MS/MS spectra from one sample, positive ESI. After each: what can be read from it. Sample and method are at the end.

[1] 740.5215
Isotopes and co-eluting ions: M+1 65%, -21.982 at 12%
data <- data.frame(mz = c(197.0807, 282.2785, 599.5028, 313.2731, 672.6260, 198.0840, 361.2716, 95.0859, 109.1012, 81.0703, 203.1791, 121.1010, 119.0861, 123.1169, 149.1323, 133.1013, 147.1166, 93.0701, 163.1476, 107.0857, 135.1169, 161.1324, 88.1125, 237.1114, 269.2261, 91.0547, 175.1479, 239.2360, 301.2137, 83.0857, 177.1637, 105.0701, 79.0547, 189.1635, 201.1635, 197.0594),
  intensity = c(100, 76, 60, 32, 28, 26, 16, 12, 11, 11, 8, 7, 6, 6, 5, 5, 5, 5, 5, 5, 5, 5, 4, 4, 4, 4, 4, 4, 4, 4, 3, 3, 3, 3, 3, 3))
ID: [M+H]+ of PE 36:4, C41H74NO8P (rule-based lipid annotation). Only the total of carbons and double bonds is known. Elutes at 14.5 min. Collision energy 25.
Fragment ions: 81.0703 C6H9+; 88.1125 C5H14N+; 93.0701 C7H9+; 95.0859 C7H11+; 107.0857 C8H11+; 109.1012 C8H13+; 119.0861 C9H11+; 121.1010 C9H13+; 123.1169 C9H15+; 133.1013 C10H13+; 135.1169 C10H15+; 147.1166 C11H15+; 149.1323 C11H17+; 161.1324 C12H17+; 163.1476 C12H19+; 197.0807 C10H13O4+; 203.1791 C15H23+; 269.2261 C20H29+; 282.2785 C18H36NO+; 313.2731 C19H37O3+; 599.5028 C39H67O4+

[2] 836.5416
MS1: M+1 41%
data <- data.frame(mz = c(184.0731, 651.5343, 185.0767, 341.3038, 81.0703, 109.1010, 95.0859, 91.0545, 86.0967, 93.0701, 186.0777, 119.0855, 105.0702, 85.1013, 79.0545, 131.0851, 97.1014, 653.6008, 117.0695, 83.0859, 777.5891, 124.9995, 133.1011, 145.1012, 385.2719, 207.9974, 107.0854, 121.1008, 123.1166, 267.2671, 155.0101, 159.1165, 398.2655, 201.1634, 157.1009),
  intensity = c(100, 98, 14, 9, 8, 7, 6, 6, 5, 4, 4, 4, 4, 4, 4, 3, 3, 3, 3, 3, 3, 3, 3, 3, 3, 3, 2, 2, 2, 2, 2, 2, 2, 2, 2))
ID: Level 3: PS 40:6 | C46H78NO10P | [M+H]+. Elutes at 14.5 min. Collision energy 25.
Fragment ions: 81.0703 C6H9+; 91.0545 C7H7+; 93.0701 C7H9+; 95.0859 C7H11+; 109.1010 C8H13+

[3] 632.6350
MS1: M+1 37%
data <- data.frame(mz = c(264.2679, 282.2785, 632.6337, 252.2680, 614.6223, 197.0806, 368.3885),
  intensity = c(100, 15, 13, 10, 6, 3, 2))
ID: Cer 18:1;O2/24:0, C42H83NO3, [M+H-H2O]+; ceramide by its class-specific fragments. Double-bond positions are not determined. Elutes at 14.6 min. Collision energy 25.
Fragment ions: 252.2680 C17H34N+; 264.2679 C18H34N+; 282.2785 C18H36NO+; 614.6223 C42H80NO+; 632.6337 C42H82NO2+ precursor

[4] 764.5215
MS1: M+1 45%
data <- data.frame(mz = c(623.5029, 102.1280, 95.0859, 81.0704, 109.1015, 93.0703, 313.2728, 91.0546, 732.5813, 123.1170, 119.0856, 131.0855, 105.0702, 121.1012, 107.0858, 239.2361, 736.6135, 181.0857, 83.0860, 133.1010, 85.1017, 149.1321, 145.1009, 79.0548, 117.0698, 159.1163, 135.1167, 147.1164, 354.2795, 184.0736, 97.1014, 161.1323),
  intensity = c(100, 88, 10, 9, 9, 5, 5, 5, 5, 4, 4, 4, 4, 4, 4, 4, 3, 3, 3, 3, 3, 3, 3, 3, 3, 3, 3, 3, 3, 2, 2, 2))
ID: Fragments are those of a phosphatidylethanolamine. Mass fits PE 38:6, C43H74NO8P, as [M+H]+. Elutes at 14.5 min. Collision energy 25.
Fragment ions: 81.0704 C6H9+; 91.0546 C7H7+; 93.0703 C7H9+; 95.0859 C7H11+; 102.1280 C6H16N+; 105.0702 C8H9+; 109.1015 C8H13+; 119.0856 C9H11+; 123.1170 C9H15+; 131.0855 C10H11+; 313.2728 C19H37O3+

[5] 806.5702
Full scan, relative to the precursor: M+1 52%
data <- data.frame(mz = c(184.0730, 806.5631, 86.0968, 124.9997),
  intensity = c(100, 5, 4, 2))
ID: Lipid PC 38:6 (C46H80NO8P, [M+H]+); chains and positions are not fixed. Elutes at 14.6 min. Collision energy 25.
Fragment ions: 86.0968 C5H12N+; 184.0730 C5H15NO4P+; 806.5631 C46H81NO8P+ precursor

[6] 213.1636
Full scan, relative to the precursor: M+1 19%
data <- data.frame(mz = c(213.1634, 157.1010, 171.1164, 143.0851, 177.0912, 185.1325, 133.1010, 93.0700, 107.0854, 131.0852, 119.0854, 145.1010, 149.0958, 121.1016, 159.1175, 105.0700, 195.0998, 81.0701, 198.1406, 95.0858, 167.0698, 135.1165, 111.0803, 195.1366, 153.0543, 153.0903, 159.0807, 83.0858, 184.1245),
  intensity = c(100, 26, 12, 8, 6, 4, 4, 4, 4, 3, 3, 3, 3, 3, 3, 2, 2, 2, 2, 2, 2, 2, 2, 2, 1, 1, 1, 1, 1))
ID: The ion is C16H21+. Elutes at 14.5 min. Collision energy 25.
Fragment ions: 81.0701 C6H9+; 83.0858 C6H11+; 93.0700 C7H9+; 95.0858 C7H11+; 105.0700 C8H9+; 107.0854 C8H11+; 119.0854 C9H11+; 121.1016 C9H13+; 131.0852 C10H11+; 133.1010 C10H13+; 135.1165 C10H15+; 143.0851 C11H11+; 145.1010 C11H13+; 157.1010 C12H13+; 159.1175 C12H15+; 171.1164 C13H15+; 185.1325 C14H17+; 213.1634 C16H21+ precursor

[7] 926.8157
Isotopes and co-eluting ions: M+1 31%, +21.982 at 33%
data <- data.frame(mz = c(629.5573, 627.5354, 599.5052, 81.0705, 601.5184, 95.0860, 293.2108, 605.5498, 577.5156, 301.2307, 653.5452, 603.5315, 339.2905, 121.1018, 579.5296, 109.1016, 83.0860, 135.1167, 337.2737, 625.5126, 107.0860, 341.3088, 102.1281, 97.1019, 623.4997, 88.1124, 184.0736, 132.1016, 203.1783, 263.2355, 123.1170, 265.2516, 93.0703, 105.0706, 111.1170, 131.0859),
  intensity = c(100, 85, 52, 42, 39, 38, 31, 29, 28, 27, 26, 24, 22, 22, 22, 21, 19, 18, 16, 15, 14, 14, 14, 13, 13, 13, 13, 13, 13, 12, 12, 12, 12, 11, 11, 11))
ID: The ion is C59H108NO6+. Likely class: Glycerolipids. Elutes at 14.5 min. Collision energy 25.
Fragment ions: 81.0705 C6H9+; 83.0860 C6H11+; 93.0703 C7H9+; 95.0860 C7H11+; 97.1019 C7H13+; 105.0706 C8H9+; 107.0860 C8H11+; 109.1016 C8H13+; 111.1170 C8H15+; 121.1018 C9H13+; 123.1170 C9H15+; 131.0859 C10H11+; 135.1167 C10H15+; 184.0736 C9H12O4+•; 293.2108 C18H29O3+; 337.2737 C21H37O3+; 339.2905 C21H39O3+; 341.3088 C24H39N+•; 599.5052 C39H67O4+; 601.5184 C39H69O4+; 605.5498 C39H73O4+; 627.5354 C41H71O4+

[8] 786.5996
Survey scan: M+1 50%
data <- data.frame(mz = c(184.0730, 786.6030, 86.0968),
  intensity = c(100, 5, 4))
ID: Lipid: PC 36:2 (C44H84NO8P, [M+H]+). Only the total of carbons and double bonds is known. Elutes at 14.6 min. Collision energy 25.
Fragment ions: 184.0730 C5H15NO4P+; 786.6030 C44H85NO8P+ precursor

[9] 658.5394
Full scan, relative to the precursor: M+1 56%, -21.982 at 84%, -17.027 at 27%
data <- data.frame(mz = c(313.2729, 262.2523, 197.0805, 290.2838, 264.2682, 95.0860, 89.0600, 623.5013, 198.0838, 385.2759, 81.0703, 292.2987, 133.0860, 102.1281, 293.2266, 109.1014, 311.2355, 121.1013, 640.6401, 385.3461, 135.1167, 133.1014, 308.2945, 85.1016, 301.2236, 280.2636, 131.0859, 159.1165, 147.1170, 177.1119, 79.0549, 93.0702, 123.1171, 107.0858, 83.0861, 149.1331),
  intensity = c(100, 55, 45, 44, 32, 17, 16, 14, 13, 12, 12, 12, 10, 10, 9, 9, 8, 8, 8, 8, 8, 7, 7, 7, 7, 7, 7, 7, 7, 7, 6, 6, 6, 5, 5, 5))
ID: The ion is C41H72NO5+. Likely class: Glycerolipids. Elutes at 14.5 min. Collision energy 25.
Fragment ions: 79.0549 C6H7+; 81.0703 C6H9+; 83.0861 C6H11+; 85.1016 C6H13+; 93.0702 C7H9+; 95.0860 C7H11+; 107.0858 C8H11+; 109.1014 C8H13+; 121.1013 C9H13+; 123.1171 C9H15+; 131.0859 C10H11+; 133.1014 C10H13+; 135.1167 C10H15+; 147.1170 C11H15+; 149.1331 C11H17+; 159.1165 C12H15+; 197.0805 C10H13O4+; 262.2523 C18H32N+; 264.2682 C18H34N+; 280.2636 C18H34NO+; 290.2838 C20H36N+; 293.2266 C22H29+; 308.2945 C20H38NO+; 313.2729 C19H37O3+; 385.2759 C25H37O3+; 385.3461 C27H45O+

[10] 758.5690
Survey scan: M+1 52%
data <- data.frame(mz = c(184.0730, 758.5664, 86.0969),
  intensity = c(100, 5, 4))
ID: Lipid PC 34:2 (C42H80NO8P, [M+H]+); chains and positions are not fixed. Elutes at 14.6 min. Collision energy 25.
Fragment ions: 184.0730 C5H15NO4P+; 758.5664 C42H81NO8P+ precursor

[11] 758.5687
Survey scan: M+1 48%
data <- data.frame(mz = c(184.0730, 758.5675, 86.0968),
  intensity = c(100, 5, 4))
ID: Lipid PC 34:2 (C42H80NO8P, [M+H]+); chains and positions are not fixed. Elutes at 14.5 min. Collision energy 25.
Fragment ions: 184.0730 C5H15NO4P+; 758.5675 C42H81NO8P+ precursor

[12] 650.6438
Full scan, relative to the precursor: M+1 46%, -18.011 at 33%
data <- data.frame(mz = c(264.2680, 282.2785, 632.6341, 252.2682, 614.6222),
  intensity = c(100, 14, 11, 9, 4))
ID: Cer 18:1;O2/24:0, C42H83NO3, [M+H]+; ceramide by its class-specific fragments. Double-bond positions are not determined. Elutes at 14.5 min. Collision energy 25.
Fragment ions: 252.2682 C17H34N+; 264.2680 C18H34N+; 282.2785 C18H36NO+; 614.6222 C42H80NO+; 632.6341 C42H82NO2+

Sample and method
Source: Mus musculus
Mass spectrometer: Thermo Q Exactive Plus Orbitrap
Study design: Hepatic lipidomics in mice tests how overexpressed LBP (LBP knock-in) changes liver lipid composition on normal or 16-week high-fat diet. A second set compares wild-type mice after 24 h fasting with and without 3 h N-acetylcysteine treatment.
Sample metadata: method: positive mode, reversed phase C18; time: 3 h NAC; treatment: 24 h fasting then N-acetylcysteine; genotype: wild type; material: liver
Project: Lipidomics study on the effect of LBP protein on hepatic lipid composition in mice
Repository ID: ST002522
